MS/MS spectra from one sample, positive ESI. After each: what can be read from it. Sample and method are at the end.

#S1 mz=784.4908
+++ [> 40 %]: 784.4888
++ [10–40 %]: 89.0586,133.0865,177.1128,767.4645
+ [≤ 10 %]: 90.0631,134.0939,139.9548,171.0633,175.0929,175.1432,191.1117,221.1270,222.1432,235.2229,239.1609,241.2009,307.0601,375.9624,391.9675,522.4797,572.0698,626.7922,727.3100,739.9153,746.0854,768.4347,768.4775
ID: C34H70O18, seen as [M+NH4]+; assigned to HO-PEG17-OH, OCCOCCOCCOCCOCCOCCOCCOCCOCCOCCOCCOCCOCCOCCOCCOCCOCCO. Class: Organooxygen compounds. Observed at 3.2 min.
Structure candidates for C34H70O18 [M+NH4]+, most likely first: 96% HO-PEG17-OH, OCCOCCOCCOCCOCCOCCOCCOCCOCCOCCOCCOCCOCCOCCOCCOCCOCCO | 4% not listed
Peak assignments: m/z 89.0586 C4H9O2+ (*CCOCCO) | m/z 133.0865 C6H13O3+ (*CCOCCOCCO) | m/z 177.1128 C8H17O4+ (*CCOCCOCCOCCO) | m/z 307.0601 C18H11O5+ | m/z 767.4645 C34H71O18+ (loss of NH3) | m/z 784.4888 C34H74NO18+ (precursor)

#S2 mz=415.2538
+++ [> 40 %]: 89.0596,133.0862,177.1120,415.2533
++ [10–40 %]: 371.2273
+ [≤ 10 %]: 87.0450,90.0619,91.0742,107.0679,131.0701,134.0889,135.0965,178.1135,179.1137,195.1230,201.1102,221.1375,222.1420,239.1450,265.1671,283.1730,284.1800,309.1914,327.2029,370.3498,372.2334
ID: [M+H]+, C18H38O10, OCCOCCOCCOCCOCCOCCOCCOCCOCCO, Nonaethylene glycol [level 2]. Belongs to Organic oxygen compounds > Organooxygen compounds. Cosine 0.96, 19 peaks. Observed at 2.6 min.
Peak assignments: m/z 89.0596 C4H9O2+ (*CCOCCO) | m/z 91.0742 C4H11O2+ (*CCOCCO) | m/z 131.0701 C6H11O3+ | m/z 133.0862 C6H13O3+ (*CCOCCOCCO) | m/z 177.1120 C8H17O4+ (*CCOCCOCCOCCO) | m/z 195.1230 C8H19O5+ (*OCCOCCOCCOCCO) | m/z 221.1375 C10H21O5+ (*CCOCCOCCOCCOCCO) | m/z 283.1730 C12H27O7+ (*OCCOCCOCCOCCOCCOCCO) | m/z 309.1914 C14H29O7+ (*CCOCCOCCOCCOCCOCCOCCO) | m/z 371.2273 C16H35O9+ (loss of C2H4O) | m/z 415.2533 C18H39O10+ (precursor)

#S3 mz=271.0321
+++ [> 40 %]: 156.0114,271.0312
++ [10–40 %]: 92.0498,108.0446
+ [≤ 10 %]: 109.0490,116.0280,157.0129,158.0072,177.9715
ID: sulfamethizole, C9H10N4O2S2, [M+H]+, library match (level 2). SMILES Cc1nnc(NS(=O)(=O)c2ccc(N)cc2)s1 Regioisomers cannot be ruled out by MS2. Class: Benzene and substituted derivatives. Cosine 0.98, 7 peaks. Observed at 2.5 min.
Peak assignments: m/z 92.0498 C6H6N+ (*c1ccc(N)cc1) | m/z 108.0446 C6H6NO+ | m/z 116.0280 C3H6N3S+ | m/z 156.0114 C6H6NO2S+ (*S(=O)(=O)c1ccc(N)cc1) | m/z 271.0312 C9H11N4O2S2+ (precursor)

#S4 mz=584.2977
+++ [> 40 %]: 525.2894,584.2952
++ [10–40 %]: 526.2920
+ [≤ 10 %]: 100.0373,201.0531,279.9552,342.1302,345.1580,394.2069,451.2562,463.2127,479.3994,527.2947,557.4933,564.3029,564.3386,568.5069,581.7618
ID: No annotation. Observed at 2.9 min.

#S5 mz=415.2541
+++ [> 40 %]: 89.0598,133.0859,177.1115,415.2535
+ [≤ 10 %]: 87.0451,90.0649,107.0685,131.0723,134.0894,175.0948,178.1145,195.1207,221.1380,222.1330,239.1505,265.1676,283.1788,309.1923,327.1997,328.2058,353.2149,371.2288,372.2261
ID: Nonaethylene glycol, C18H38O10, [M+H]+, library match (level 2). SMILES OCCOCCOCCOCCOCCOCCOCCOCCOCCO. Compound class: Organooxygen compounds. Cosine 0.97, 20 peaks. Observed at 2.6 min.
Peak assignments: m/z 89.0598 C4H9O2+ (*CCOCCO) | m/z 133.0859 C6H13O3+ (*CCOCCOCCO) | m/z 177.1115 C8H17O4+ (*CCOCCOCCOCCO) | m/z 221.1380 C10H21O5+ (*CCOCCOCCOCCOCCO) | m/z 327.1997 C14H31O8+ (*OCCOCCOCCOCCOCCOCCOCCO) | m/z 353.2149 C16H33O8+ (*CCOCCOCCOCCOCCOCCOCCOCCO) | m/z 371.2288 C16H35O9+ (loss of C2H4O) | m/z 415.2535 C18H39O10+ (precursor)

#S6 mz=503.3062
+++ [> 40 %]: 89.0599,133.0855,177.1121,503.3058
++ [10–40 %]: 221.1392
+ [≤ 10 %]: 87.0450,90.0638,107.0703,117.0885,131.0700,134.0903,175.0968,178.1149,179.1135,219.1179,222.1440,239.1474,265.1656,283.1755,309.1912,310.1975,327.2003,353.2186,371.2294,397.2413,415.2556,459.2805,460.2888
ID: undecaethylene glycol, C22H46O12, [M+H]+, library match (level 2). SMILES OCCOCCOCCOCCOCCOCCOCCOCCOCCOCCOCCO. (Organic oxygen compounds / Organooxygen compounds). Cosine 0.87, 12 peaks. Observed at 2.8 min.
Peak assignments: m/z 89.0599 C4H9O2+ (*CCOCCO) | m/z 107.0703 C4H11O3+ (*OCCOCCO) | m/z 131.0700 C6H11O3+ | m/z 133.0855 C6H13O3+ (*CCOCCOCCO) | m/z 175.0968 C8H15O4+ | m/z 177.1121 C8H17O4+ (*CCOCCOCCOCCO) | m/z 221.1392 C10H21O5+ (*CCOCCOCCOCCOCCO) | m/z 239.1474 C10H23O6+ (*OCCOCCOCCOCCOCCO) | m/z 265.1656 C12H25O6+ (*CCOCCOCCOCCOCCOCCO) | m/z 283.1755 C12H27O7+ (*OCCOCCOCCOCCOCCOCCO) | m/z 327.2003 C14H31O8+ (*OCCOCCOCCOCCOCCOCCOCCO) | m/z 459.2805 C20H43O11+ (loss of C2H4O) | m/z 503.3058 C22H47O12+ (precursor)

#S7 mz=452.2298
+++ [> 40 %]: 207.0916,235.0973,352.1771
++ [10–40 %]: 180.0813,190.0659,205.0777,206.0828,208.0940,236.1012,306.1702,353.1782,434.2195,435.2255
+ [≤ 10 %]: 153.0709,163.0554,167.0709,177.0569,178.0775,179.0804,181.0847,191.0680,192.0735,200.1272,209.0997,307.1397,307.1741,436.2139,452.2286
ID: Level 3: C24H29N5O4 | [M+H]+ | Valeryl-4-hydroxyvalsartan or isomer | CC(O)CCC(=O)N(Cc1ccc(-c2ccccc2-c2nn[nH]n2)cc1)C(C(=O)O)C(C)C. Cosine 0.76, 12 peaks. Observed at 3.9 min.
Peak assignments: m/z 179.0804 C9H11N2O2+ | m/z 180.0813 C13H10N+ | m/z 190.0659 C14H8N+ | m/z 200.1272 C10H18NO3+ | m/z 206.0828 C14H10N2+• | m/z 207.0916 C14H11N2+ | m/z 306.1702 C18H20N5+ | m/z 352.1771 C19H22N5O2+ | m/z 434.2195 C24H28N5O3+ (loss of H2O) | m/z 452.2286 C24H30N5O4+ (precursor)

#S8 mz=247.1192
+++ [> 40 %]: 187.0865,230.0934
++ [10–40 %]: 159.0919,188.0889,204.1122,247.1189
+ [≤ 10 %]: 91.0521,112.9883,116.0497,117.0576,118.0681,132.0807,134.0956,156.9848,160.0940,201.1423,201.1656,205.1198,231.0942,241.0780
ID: Ion C12H15N4O2+, likely [M+H]+ of C12H14N4O2; structure open. Observed at 2.8 min.
Peak assignments: m/z 159.0919 C10H11N2+ (loss of C2H4N2O2) | m/z 187.0865 C11H11N2O+ (loss of CH4N2O) | m/z 204.1122 C11H14N3O+ (loss of HNCO) | m/z 230.0934 C12H12N3O2+ (loss of NH3) | m/z 247.1189 C12H15N4O2+ (precursor)

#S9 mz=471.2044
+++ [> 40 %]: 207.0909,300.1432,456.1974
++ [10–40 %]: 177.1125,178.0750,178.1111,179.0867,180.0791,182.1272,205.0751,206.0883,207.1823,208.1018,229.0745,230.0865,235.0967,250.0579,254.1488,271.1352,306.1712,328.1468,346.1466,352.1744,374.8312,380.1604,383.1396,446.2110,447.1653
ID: Unassigned. Observed at 3.9 min.

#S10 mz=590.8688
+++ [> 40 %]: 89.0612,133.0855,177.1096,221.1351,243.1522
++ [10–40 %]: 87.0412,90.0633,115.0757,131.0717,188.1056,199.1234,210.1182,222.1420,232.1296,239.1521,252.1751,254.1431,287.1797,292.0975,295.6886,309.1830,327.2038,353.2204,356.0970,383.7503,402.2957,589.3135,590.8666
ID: No annotation. Observed at 3.6 min.

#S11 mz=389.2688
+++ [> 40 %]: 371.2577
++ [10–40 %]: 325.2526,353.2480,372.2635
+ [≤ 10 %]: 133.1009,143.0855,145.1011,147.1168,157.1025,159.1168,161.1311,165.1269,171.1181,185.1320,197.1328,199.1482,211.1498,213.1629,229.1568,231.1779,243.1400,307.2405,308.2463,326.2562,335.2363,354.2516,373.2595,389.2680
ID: Composition C24H37O4+; not identified further. Class: Steroids and steroid derivatives. Observed at 5.1 min.
Peak assignments: m/z 145.1011 C11H13+ | m/z 147.1168 C11H15+ | m/z 213.1629 C16H21+ | m/z 307.2405 C23H31+ (loss of CH6O4) | m/z 325.2526 C23H33O+ (loss of CH2O2 + H2O) | m/z 335.2363 C24H31O+ (loss of 3 H2O) | m/z 353.2480 C24H33O2+ (loss of 2 H2O) | m/z 371.2577 C24H35O3+ (loss of H2O) | m/z 389.2680 C24H37O4+ (precursor)

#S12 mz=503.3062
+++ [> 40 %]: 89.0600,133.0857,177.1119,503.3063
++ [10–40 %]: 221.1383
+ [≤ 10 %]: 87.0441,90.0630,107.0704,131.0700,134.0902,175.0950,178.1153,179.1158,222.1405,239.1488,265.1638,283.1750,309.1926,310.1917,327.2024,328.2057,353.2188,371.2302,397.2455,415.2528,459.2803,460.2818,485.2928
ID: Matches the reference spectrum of undecaethylene glycol. Formula C22H46O12, ion [M+H]+, structure OCCOCCOCCOCCOCCOCCOCCOCCOCCOCCOCCO. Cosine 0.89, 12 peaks. Observed at 2.8 min.
Peak assignments: m/z 87.0441 C4H7O2+ | m/z 89.0600 C4H9O2+ (*CCOCCO) | m/z 107.0704 C4H11O3+ (*OCCOCCO) | m/z 131.0700 C6H11O3+ | m/z 133.0857 C6H13O3+ (*CCOCCOCCO) | m/z 175.0950 C8H15O4+ | m/z 177.1119 C8H17O4+ (*CCOCCOCCOCCO) | m/z 221.1383 C10H21O5+ (*CCOCCOCCOCCOCCO) | m/z 239.1488 C10H23O6+ (*OCCOCCOCCOCCOCCO) | m/z 265.1638 C12H25O6+ (*CCOCCOCCOCCOCCOCCO) | m/z 283.1750 C12H27O7+ (*OCCOCCOCCOCCOCCOCCO) | m/z 327.2024 C14H31O8+ (*OCCOCCOCCOCCOCCOCCOCCO) | m/z 459.2803 C20H43O11+ (loss of C2H4O) | m/z 503.3063 C22H47O12+ (precursor)

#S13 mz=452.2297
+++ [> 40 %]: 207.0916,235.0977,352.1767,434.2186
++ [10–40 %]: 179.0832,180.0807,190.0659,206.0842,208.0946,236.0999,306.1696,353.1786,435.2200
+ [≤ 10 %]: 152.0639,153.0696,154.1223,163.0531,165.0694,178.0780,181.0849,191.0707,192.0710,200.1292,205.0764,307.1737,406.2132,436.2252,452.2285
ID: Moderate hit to Valeryl-4-hydroxyvalsartan, CC(O)CCC(=O)N(Cc1ccc(-c2ccccc2-c2nn[nH]n2)cc1)C(C(=O)O)C(C)C; C24H29N5O4 as [M+H]+. The formula is firmer than the structure. (Carboxylic acids and derivatives). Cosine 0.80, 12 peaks. Observed at 3.9 min.
Peak assignments: m/z 154.1223 C9H16NO+ | m/z 180.0807 C13H10N+ | m/z 190.0659 C14H8N+ | m/z 206.0842 C14H10N2+• | m/z 207.0916 C14H11N2+ | m/z 235.0977 C14H11N4+ | m/z 352.1767 C19H22N5O2+ | m/z 434.2186 C24H28N5O3+ (loss of H2O) | m/z 452.2285 C24H30N5O4+ (precursor)

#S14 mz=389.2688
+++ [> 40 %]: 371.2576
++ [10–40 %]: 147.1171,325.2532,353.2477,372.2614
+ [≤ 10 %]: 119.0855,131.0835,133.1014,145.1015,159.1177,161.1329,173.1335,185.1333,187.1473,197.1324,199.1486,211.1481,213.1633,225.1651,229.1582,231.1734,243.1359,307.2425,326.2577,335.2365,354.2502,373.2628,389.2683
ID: Composition C24H37O4+; not identified further. Class: Steroids and steroid derivatives. Observed at 5.1 min.
Peak assignments: m/z 145.1015 C11H13+ | m/z 147.1171 C11H15+ | m/z 213.1633 C16H21+ | m/z 307.2425 C23H31+ (loss of CH6O4) | m/z 325.2532 C23H33O+ (loss of CH2O2 + H2O) | m/z 335.2365 C24H31O+ (loss of 3 H2O) | m/z 353.2477 C24H33O2+ (loss of 2 H2O) | m/z 371.2576 C24H35O3+ (loss of H2O) | m/z 389.2683 C24H37O4+ (precursor)

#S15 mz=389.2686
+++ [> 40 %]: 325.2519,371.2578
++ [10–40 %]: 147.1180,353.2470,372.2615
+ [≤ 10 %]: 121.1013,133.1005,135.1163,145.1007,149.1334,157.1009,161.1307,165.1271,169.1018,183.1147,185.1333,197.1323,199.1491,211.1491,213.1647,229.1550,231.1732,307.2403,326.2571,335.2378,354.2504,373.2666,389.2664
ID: Composition C24H37O4+; not identified further. Class: Steroids and steroid derivatives. Observed at 5.1 min.
Peak assignments: m/z 145.1007 C11H13+ | m/z 213.1647 C16H21+ | m/z 307.2403 C23H31+ (loss of CH6O4) | m/z 325.2519 C23H33O+ (loss of CH2O2 + H2O) | m/z 335.2378 C24H31O+ (loss of 3 H2O) | m/z 353.2470 C24H33O2+ (loss of 2 H2O) | m/z 371.2578 C24H35O3+ (loss of H2O) | m/z 389.2664 C24H37O4+ (precursor)

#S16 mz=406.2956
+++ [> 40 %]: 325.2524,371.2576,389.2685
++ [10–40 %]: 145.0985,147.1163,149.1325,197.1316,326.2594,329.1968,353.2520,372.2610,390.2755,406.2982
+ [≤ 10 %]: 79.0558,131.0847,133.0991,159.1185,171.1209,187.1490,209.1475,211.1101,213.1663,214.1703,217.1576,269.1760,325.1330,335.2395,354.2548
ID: Ion C24H40NO4+, likely [M+NH4]+ of C24H36O4; structure open. Class: Steroids and steroid derivatives. Observed at 5.1 min.
Structure candidates for C24H36O4 [M+NH4]+, most likely first: 40% 3,12-Diketocholanic acid, CC(CCC(=O)O)C1CCC2C3CCC4CC(=O)CCC4(C)C3CC(=O)C12C | 3% 3,7-Diketocholanic acid, CC(CCC(=O)O)C1CCC2C3C(=O)CC4CC(=O)CCC4(C)C3CCC12C | 57% not listed
Peak assignments: m/z 131.0847 C10H11+ | m/z 147.1163 C11H15+ | m/z 149.1325 C11H17+ | m/z 197.1316 C15H17+ | m/z 211.1101 C15H15O+ | m/z 217.1576 C15H21O+ | m/z 325.2524 C23H33O+ (loss of CH7NO3) | m/z 326.2594 C23H34O+• | m/z 371.2576 C24H35O3+ (loss of H2O + NH3) | m/z 389.2685 C24H37O4+ (loss of NH3) | m/z 390.2755 C24H38O4+• | m/z 406.2982 C24H40NO4+ (precursor)

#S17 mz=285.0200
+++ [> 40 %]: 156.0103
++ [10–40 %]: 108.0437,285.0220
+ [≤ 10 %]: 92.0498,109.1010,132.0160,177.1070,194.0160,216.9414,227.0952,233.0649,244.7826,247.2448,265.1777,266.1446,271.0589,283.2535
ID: [M+H]+ of C10H9ClN4O2S: Sulfachloropyridazine, Nc1ccc(S(=O)(=O)Nc2ccc(Cl)nn2)cc1, or an isomer much like it. Class: Benzene and substituted derivatives. Observed at 2.8 min.
Structure candidates for C10H9ClN4O2S [M+H]+, most likely first: 43% Sulfachloropyridazine, Nc1ccc(S(=O)(=O)Nc2ccc(Cl)nn2)cc1 | 26% Sulfaclozine, Nc1ccc(S(=O)(=O)Nc2cncc(Cl)n2)cc1 | 3% sulfachlorpyrazine, Nc1ccc(S(=O)(=O)Nc2cnc(Cl)cn2)cc1 | 28% not listed
Peak assignments: m/z 92.0498 C6H6N+ | m/z 108.0437 C6H6NO+ | m/z 156.0103 C6H6NO2S+ | m/z 285.0220 C10H10ClN4O2S+ (precursor)

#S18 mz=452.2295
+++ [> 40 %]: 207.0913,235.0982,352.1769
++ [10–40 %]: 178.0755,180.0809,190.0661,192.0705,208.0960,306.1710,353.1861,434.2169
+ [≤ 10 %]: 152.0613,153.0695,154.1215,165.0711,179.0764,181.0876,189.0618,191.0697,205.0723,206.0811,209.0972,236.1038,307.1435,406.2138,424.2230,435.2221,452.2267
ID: Formula C24H29N5O4, ion [M+H]+. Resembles Valeryl-4-hydroxyvalsartan (CC(O)CCC(=O)N(Cc1ccc(-c2ccccc2-c2nn[nH]n2)cc1)C(C(=O)O)C(C)C) but not peak for peak; possibly an isomer. Class: Organic acids and derivatives > Carboxylic acids and derivatives. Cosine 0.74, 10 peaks. Observed at 3.9 min.
Peak assignments: m/z 154.1215 C9H16NO+ | m/z 180.0809 C13H10N+ | m/z 206.0811 C11H12NO3+ | m/z 207.0913 C14H11N2+ | m/z 235.0982 C14H11N4+ | m/z 306.1710 C18H20N5+ | m/z 352.1769 C19H22N5O2+ | m/z 434.2169 C24H28N5O3+ (loss of H2O) | m/z 452.2267 C24H30N5O4+ (precursor)

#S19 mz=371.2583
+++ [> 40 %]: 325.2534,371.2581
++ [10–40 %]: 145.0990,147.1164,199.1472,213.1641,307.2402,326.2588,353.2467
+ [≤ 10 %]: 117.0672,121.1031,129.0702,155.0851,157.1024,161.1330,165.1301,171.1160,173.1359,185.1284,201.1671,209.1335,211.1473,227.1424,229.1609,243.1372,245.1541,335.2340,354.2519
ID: Composition C24H35O3+; not identified further. Class: Steroids and steroid derivatives. Possibly formed in the source. Observed at 5.1 min.
Peak assignments: m/z 129.0702 C10H9+ | m/z 147.1164 C11H15+ | m/z 155.0851 C12H11+ | m/z 161.1330 C12H17+ | m/z 171.1160 C13H15+ | m/z 199.1472 C15H19+ | m/z 211.1473 C16H19+ | m/z 213.1641 C16H21+ | m/z 227.1424 C16H19O+ | m/z 243.1372 C16H19O2+ | m/z 245.1541 C16H21O2+ | m/z 307.2402 C23H31+ (loss of CH2O2 + H2O) | m/z 325.2534 C23H33O+ (loss of CH2O2) | m/z 353.2467 C24H33O2+ (loss of H2O) | m/z 371.2581 C24H35O3+ (precursor)

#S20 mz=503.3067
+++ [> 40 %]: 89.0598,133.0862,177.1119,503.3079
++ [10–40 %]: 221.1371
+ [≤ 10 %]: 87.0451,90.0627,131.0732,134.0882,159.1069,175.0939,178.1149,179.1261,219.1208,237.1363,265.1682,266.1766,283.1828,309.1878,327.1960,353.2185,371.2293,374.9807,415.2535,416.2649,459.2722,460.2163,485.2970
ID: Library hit: undecaethylene glycol; C22H46O12; [M+H]+; OCCOCCOCCOCCOCCOCCOCCOCCOCCOCCOCCO. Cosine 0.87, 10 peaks. Observed at 2.8 min.
Peak assignments: m/z 89.0598 C4H9O2+ (*CCOCCO) | m/z 133.0862 C6H13O3+ (*CCOCCOCCO) | m/z 177.1119 C8H17O4+ (*CCOCCOCCOCCO) | m/z 221.1371 C10H21O5+ (*CCOCCOCCOCCOCCO) | m/z 503.3079 C22H47O12+ (precursor)

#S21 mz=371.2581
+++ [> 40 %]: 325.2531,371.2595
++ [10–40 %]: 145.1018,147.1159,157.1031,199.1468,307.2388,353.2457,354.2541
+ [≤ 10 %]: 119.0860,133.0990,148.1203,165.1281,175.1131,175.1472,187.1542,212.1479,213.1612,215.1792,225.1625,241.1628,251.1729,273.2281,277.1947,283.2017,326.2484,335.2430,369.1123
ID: Composition C24H35O3+; not identified further. Class: Steroids and steroid derivatives. Possibly formed in the source. Observed at 5.1 min.
Peak assignments: m/z 119.0860 C9H11+ | m/z 145.1018 C11H13+ | m/z 147.1159 C11H15+ | m/z 165.1281 C11H17O+ | m/z 175.1472 C13H19+ | m/z 199.1468 C15H19+ | m/z 215.1792 C16H23+ | m/z 225.1625 C17H21+ | m/z 277.1947 C21H25+ (loss of C3H10O3) | m/z 325.2531 C23H33O+ (loss of CH2O2) | m/z 353.2457 C24H33O2+ (loss of H2O) | m/z 354.2541 C24H34O2+• | m/z 371.2595 C24H35O3+ (precursor)

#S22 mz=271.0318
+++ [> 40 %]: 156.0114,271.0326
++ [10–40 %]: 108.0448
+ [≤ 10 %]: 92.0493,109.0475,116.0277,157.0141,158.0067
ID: [M+H]+, C9H10N4O2S2, Cc1nnc(NS(=O)(=O)c2ccc(N)cc2)s1, sulfamethizole [level 2]. Belongs to Benzenoids > Benzene and substituted derivatives. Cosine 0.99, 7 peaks. Observed at 2.5 min.
Peak assignments: m/z 92.0493 C6H6N+ (*c1ccc(N)cc1) | m/z 108.0448 C6H6NO+ | m/z 116.0277 C3H6N3S+ | m/z 156.0114 C6H6NO2S+ (*S(=O)(=O)c1ccc(N)cc1) | m/z 271.0326 C9H11N4O2S2+ (precursor)

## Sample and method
Species: Homo sapiens
Acquired on: maXis
Study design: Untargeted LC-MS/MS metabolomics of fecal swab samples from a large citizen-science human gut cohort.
Clinical group: unhealthy (not otherwise specified)
Extract: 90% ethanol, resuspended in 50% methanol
Material: feces
Dataset: AmericanGut3K dataset
